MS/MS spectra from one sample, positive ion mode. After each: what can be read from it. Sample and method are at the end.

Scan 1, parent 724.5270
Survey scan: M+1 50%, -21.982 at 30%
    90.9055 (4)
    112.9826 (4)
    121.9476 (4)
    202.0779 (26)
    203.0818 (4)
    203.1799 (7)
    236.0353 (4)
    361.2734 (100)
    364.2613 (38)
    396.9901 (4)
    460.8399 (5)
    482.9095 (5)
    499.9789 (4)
Ion formula C41H75NO7P+; adduct and structure open. Confidence 1.00. Retention 627 s. CE 23.
Fragment ions: m/z 364.2613 C18H39NO4P+ | m/z 361.2734 C23H37O3+ | m/z 203.1799 C15H23+

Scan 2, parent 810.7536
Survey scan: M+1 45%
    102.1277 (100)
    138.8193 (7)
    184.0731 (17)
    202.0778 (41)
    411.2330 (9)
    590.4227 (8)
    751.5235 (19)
Ion formula C50H100NO6+; adduct and structure open. Confidence 0.95. Retention 628 s. CE 23.
Fragment ions: m/z 184.0731 C9H12O4+•

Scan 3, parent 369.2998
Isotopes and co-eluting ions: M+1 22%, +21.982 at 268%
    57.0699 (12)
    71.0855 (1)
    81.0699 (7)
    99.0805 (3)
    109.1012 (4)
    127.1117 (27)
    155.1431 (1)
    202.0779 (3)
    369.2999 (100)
Ion formula C22H41O4+; adduct and structure open. Possibly formed in the source. Confidence 1.00. Retention 629 s. CE 23.
Fragment ions: m/z 369.2999 C22H41O4+ (precursor) | m/z 155.1431 C10H19O+ | m/z 127.1117 C8H15O+ | m/z 109.1012 C8H13+ | m/z 99.0805 C6H11O+ | m/z 81.0699 C6H9+ | m/z 71.0855 C5H11+ | m/z 57.0699 C4H9+

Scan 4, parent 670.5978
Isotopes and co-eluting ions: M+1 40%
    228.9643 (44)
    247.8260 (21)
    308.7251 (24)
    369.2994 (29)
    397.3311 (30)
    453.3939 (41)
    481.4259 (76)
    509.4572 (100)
Tentative composition C40H80NO6+. Retention 629 s. CE 23.
Fragment ions: m/z 509.4572 C32H61O4+ | m/z 481.4259 C30H57O4+ | m/z 453.3939 C28H53O4+ | m/z 397.3311 C24H45O4+ | m/z 369.2994 C22H41O4+

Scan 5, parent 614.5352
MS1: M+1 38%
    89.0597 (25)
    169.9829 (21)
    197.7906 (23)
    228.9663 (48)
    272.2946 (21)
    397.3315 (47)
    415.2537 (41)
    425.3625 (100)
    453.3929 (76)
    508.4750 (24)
Ion formula C36H72NO6+; adduct and structure open. Confidence 1.00. Retention 629 s. CE 23.
Fragment ions: m/z 453.3929 C28H53O4+ | m/z 425.3625 C26H49O4+ | m/z 397.3315 C24H45O4+ | m/z 272.2946 C17H38NO+

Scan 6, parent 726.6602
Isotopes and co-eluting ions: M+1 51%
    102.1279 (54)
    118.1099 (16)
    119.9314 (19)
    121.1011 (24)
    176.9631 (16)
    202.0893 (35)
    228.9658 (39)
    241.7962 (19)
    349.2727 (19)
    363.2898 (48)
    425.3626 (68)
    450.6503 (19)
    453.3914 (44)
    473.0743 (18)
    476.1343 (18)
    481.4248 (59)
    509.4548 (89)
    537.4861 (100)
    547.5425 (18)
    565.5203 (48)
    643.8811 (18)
Ion formula C44H88NO6+; adduct and structure open. Confidence 0.99. Retention 630 s. CE 23.
Fragment ions: m/z 565.5203 C36H69O4+ | m/z 537.4861 C34H65O4+ | m/z 509.4548 C32H61O4+ | m/z 481.4248 C30H57O4+ | m/z 425.3626 C26H49O4+ | m/z 363.2898 C23H39O3+ | m/z 349.2727 C22H37O3+ | m/z 121.1011 C9H13+

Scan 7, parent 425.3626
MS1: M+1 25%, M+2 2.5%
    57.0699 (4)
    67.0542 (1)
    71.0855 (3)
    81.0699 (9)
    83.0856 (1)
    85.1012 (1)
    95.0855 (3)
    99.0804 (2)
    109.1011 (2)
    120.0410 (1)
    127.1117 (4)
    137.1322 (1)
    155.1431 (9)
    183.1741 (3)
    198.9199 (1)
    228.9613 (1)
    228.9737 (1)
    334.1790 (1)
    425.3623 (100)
Ion formula C26H49O4+; adduct and structure open. Possibly formed in the source. Confidence 1.00. Retention 630 s. CE 23.
Fragment ions: m/z 425.3623 C26H49O4+ (precursor) | m/z 183.1741 C12H23O+ | m/z 155.1431 C10H19O+ | m/z 137.1322 C10H17+ | m/z 127.1117 C8H15O+ | m/z 109.1011 C8H13+ | m/z 99.0804 C6H11O+ | m/z 95.0855 C7H11+ | m/z 85.1012 C6H13+ | m/z 83.0856 C6H11+ | m/z 81.0699 C6H9+ | m/z 71.0855 C5H11+ | m/z 67.0542 C5H7+ | m/z 57.0699 C4H9+

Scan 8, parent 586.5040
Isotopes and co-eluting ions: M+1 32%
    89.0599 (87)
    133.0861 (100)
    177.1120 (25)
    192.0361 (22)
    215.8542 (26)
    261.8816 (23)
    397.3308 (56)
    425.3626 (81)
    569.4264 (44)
Tentative composition C34H68NO6+. Retention 631 s. CE 23.
Fragment ions: m/z 425.3626 C26H49O4+ | m/z 397.3308 C24H45O4+

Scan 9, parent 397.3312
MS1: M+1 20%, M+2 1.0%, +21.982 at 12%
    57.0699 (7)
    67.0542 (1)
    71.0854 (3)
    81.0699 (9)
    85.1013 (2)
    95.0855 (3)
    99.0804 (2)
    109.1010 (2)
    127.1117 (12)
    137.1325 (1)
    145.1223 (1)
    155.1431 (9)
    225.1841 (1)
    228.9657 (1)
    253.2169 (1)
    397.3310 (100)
Ion formula C24H45O4+; adduct and structure open. Possibly formed in the source. Confidence 0.99. Retention 633 s. CE 23.
Fragment ions: m/z 397.3310 C24H45O4+ (precursor) | m/z 253.2169 C16H29O2+ | m/z 225.1841 C14H25O2+ | m/z 155.1431 C10H19O+ | m/z 145.1223 C8H17O2+ | m/z 137.1325 C10H17+ | m/z 127.1117 C8H15O+ | m/z 109.1010 C8H13+ | m/z 99.0804 C6H11O+ | m/z 95.0855 C7H11+ | m/z 85.1013 C6H13+ | m/z 81.0699 C6H9+ | m/z 71.0854 C5H11+ | m/z 67.0542 C5H7+ | m/z 57.0699 C4H9+

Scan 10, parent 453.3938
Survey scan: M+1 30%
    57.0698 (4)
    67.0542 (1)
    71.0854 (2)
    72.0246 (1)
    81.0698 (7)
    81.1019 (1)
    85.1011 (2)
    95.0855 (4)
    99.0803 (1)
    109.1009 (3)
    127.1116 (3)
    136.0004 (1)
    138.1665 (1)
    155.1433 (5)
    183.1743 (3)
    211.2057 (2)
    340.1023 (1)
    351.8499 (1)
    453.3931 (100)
Ion formula C28H53O4+; adduct and structure open. Possibly formed in the source. Confidence 0.94. Retention 633 s. CE 23.
Fragment ions: m/z 453.3931 C28H53O4+ (precursor) | m/z 211.2057 C14H27O+ | m/z 183.1743 C12H23O+ | m/z 155.1433 C10H19O+ | m/z 127.1116 C8H15O+ | m/z 109.1009 C8H13+ | m/z 99.0803 C6H11O+ | m/z 95.0855 C7H11+ | m/z 85.1011 C6H13+ | m/z 81.0698 C6H9+ | m/z 71.0854 C5H11+ | m/z 67.0542 C5H7+ | m/z 57.0698 C4H9+

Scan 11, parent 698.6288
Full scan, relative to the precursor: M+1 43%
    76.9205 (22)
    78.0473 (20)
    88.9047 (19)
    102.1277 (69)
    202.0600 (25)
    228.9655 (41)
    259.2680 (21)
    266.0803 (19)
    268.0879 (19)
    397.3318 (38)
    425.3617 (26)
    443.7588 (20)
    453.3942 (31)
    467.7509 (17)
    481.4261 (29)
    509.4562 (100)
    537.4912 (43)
Ion formula C42H84NO6+; adduct and structure open. Confidence 0.99. Retention 635 s. CE 23.
Fragment ions: m/z 509.4562 C32H61O4+ | m/z 481.4261 C30H57O4+ | m/z 453.3942 C28H53O4+ | m/z 425.3617 C26H49O4+ | m/z 397.3318 C24H45O4+ | m/z 78.0473 C6H6+•

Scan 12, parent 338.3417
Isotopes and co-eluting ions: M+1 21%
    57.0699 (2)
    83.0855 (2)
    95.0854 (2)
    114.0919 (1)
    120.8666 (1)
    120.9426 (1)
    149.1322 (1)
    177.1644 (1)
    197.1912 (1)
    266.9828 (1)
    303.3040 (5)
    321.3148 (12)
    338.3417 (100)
Ion formula C22H44NO+; adduct and structure open. Confidence 1.00. Retention 636 s. CE 23.
Fragment ions: m/z 338.3417 C22H44NO+ (precursor) | m/z 321.3148 C22H41O+ (loss of NH3) | m/z 303.3040 C22H39+ (loss of H2O + NH3) | m/z 177.1644 C13H21+ | m/z 149.1322 C11H17+ | m/z 114.0919 C6H12NO+ | m/z 95.0854 C7H11+ | m/z 83.0855 C6H11+ | m/z 57.0699 C4H9+

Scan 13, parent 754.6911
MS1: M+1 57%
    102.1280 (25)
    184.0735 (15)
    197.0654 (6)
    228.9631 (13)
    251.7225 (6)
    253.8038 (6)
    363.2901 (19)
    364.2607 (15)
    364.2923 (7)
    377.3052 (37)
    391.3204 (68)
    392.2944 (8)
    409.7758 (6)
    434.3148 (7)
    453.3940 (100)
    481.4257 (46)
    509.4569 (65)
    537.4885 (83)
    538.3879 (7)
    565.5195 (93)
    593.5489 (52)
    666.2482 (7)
Ion formula C46H92NO6+; adduct and structure open. Confidence 0.99. Retention 637 s. CE 23.
Fragment ions: m/z 593.5489 C38H73O4+ | m/z 565.5195 C36H69O4+ | m/z 537.4885 C34H65O4+ | m/z 509.4569 C32H61O4+ | m/z 481.4257 C30H57O4+ | m/z 453.3940 C28H53O4+ | m/z 391.3204 C25H43O3+ | m/z 377.3052 C24H41O3+ | m/z 364.2607 C22H36O4+• | m/z 363.2901 C23H39O3+ | m/z 184.0735 C9H12O4+•

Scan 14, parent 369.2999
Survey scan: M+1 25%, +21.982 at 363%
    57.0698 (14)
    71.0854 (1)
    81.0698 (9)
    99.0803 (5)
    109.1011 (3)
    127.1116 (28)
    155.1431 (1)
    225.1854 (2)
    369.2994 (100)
Ion formula C22H41O4+; adduct and structure open. Likely class: Fatty Acyls. Possibly formed in the source. Confidence 1.00. Retention 639 s. CE 23.
Fragment ions: m/z 369.2994 C22H41O4+ (precursor) | m/z 225.1854 C14H25O2+ | m/z 155.1431 C10H19O+ | m/z 127.1116 C8H15O+ | m/z 109.1011 C8H13+ | m/z 99.0803 C6H11O+ | m/z 81.0698 C6H9+ | m/z 71.0854 C5H11+ | m/z 57.0698 C4H9+

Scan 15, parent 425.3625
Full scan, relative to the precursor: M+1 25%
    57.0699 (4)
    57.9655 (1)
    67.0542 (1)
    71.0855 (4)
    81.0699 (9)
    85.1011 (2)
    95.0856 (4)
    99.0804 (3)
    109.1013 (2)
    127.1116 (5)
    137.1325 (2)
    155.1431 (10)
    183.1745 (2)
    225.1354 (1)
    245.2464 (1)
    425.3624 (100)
Ion formula C26H49O4+; adduct and structure open. Possibly formed in the source. Confidence 1.00. Retention 641 s. CE 23.
Fragment ions: m/z 425.3624 C26H49O4+ (precursor) | m/z 183.1745 C12H23O+ | m/z 155.1431 C10H19O+ | m/z 137.1325 C10H17+ | m/z 127.1116 C8H15O+ | m/z 109.1013 C8H13+ | m/z 99.0804 C6H11O+ | m/z 95.0856 C7H11+ | m/z 85.1011 C6H13+ | m/z 81.0699 C6H9+ | m/z 71.0855 C5H11+ | m/z 67.0542 C5H7+ | m/z 57.0699 C4H9+

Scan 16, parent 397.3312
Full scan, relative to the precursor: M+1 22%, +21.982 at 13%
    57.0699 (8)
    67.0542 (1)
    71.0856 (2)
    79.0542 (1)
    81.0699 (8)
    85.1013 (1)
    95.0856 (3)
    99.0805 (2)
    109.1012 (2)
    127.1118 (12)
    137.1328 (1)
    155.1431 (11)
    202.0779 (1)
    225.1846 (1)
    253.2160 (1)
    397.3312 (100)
Ion formula C24H45O4+; adduct and structure open. Possibly formed in the source. Confidence 0.99. Retention 643 s. CE 23.
Fragment ions: m/z 397.3312 C24H45O4+ (precursor) | m/z 253.2160 C16H29O2+ | m/z 225.1846 C14H25O2+ | m/z 155.1431 C10H19O+ | m/z 137.1328 C10H17+ | m/z 127.1118 C8H15O+ | m/z 109.1012 C8H13+ | m/z 99.0805 C6H11O+ | m/z 95.0856 C7H11+ | m/z 85.1013 C6H13+ | m/z 81.0699 C6H9+ | m/z 79.0542 C6H7+ | m/z 71.0856 C5H11+ | m/z 67.0542 C5H7+ | m/z 57.0699 C4H9+

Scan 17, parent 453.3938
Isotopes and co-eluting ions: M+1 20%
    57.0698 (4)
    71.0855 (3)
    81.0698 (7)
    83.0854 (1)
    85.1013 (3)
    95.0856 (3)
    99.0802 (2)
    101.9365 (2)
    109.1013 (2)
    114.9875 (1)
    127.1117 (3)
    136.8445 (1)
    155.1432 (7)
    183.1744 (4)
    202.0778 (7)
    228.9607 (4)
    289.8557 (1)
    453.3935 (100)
Ion formula C28H53O4+; adduct and structure open. Possibly formed in the source. Confidence 0.94. Retention 644 s. CE 23.
Fragment ions: m/z 453.3935 C28H53O4+ (precursor) | m/z 183.1744 C12H23O+ | m/z 155.1432 C10H19O+ | m/z 127.1117 C8H15O+ | m/z 109.1013 C8H13+ | m/z 99.0802 C6H11O+ | m/z 95.0856 C7H11+ | m/z 85.1013 C6H13+ | m/z 83.0854 C6H11+ | m/z 81.0698 C6H9+ | m/z 71.0855 C5H11+ | m/z 57.0698 C4H9+

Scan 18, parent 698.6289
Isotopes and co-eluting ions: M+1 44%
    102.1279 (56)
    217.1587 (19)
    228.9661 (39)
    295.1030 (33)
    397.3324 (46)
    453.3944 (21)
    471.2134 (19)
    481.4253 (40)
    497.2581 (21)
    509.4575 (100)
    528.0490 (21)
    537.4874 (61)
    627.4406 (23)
Ion formula C42H84NO6+; adduct and structure open. Confidence 0.99. Retention 646 s. CE 23.
Fragment ions: m/z 537.4874 C34H65O4+ | m/z 509.4575 C32H61O4+ | m/z 481.4253 C30H57O4+ | m/z 453.3944 C28H53O4+ | m/z 397.3324 C24H45O4+ | m/z 217.1587 C15H21O+

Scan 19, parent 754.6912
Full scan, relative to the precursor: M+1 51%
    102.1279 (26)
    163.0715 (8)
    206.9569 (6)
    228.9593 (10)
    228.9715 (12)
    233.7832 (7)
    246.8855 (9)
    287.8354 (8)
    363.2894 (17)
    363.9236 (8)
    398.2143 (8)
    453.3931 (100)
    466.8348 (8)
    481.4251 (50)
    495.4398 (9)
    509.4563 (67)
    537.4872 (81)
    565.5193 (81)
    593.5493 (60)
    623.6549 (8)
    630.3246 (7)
Ion formula C46H92NO6+; adduct and structure open. Likely class: Glycerolipids. Confidence 0.99. Retention 648 s. CE 23.
Fragment ions: m/z 593.5493 C38H73O4+ | m/z 565.5193 C36H69O4+ | m/z 537.4872 C34H65O4+ | m/z 509.4563 C32H61O4+ | m/z 495.4398 C31H59O4+ | m/z 481.4251 C30H57O4+ | m/z 453.3931 C28H53O4+ | m/z 363.2894 C23H39O3+

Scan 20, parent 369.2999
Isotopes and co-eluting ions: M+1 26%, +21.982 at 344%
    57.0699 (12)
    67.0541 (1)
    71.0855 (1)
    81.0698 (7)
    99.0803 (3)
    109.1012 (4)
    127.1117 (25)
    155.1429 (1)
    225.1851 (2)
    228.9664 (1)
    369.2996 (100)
Ion formula C22H41O4+; adduct and structure open. Possibly formed in the source. Confidence 1.00. Retention 650 s. CE 23.
Fragment ions: m/z 369.2996 C22H41O4+ (precursor) | m/z 225.1851 C14H25O2+ | m/z 155.1429 C10H19O+ | m/z 127.1117 C8H15O+ | m/z 109.1012 C8H13+ | m/z 99.0803 C6H11O+ | m/z 81.0698 C6H9+ | m/z 71.0855 C5H11+ | m/z 67.0541 C5H7+ | m/z 57.0699 C4H9+

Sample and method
Organism or sample type: Homo sapiens
Instrument: Thermo Orbitrap Exploris 240
Treatment: HCMV infection (TB40/E-GFP)
Material: cultured fibroblast cells
Time: 72 hours post infection
Strain: HFF-hTERT fibroblasts
Sample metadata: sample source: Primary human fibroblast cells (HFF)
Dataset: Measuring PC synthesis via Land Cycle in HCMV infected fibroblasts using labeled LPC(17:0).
